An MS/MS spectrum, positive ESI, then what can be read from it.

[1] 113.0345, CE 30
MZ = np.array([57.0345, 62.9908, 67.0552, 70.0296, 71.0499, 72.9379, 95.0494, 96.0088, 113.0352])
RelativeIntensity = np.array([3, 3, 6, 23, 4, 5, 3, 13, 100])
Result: Ion C4H5N2O2+, likely [M+H]+ of C4H4N2O2; structure open. Confidence 0.97. Retention time: 2.2 min.
Fragment ions: 113.0352 = C4H5N2O2+ precursor | 96.0088 = C4H2NO2+ loss of NH3 | 70.0296 = C3H4NO+ loss of HNCO | 57.0345 = C3H5O+ loss of CN2O
Ranked candidates for C4H4N2O2 [M+H]+: Uracil, O=c1cc[nH]c(=O)[nH]1 0.17 | other 0.83

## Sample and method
Source: Homo sapiens
MS platform: Agilent 6545 QTOF
Extract: 80% methanol
Genotype: control (empty vector)
Strain: MDA-MB-231
Material: breast cancer cells
Sample: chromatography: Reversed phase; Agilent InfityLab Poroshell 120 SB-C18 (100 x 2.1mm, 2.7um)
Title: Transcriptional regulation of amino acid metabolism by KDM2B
